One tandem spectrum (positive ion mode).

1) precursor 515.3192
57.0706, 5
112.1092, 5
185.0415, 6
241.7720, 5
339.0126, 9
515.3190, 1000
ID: Not annotated. Collision energy 27.5.

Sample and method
Study organism: Scutellaria barbata
MS platform: Q Exactive
Dataset: Reference metabolome of Scutellaria barbata, several tissues, redundant spectra removed
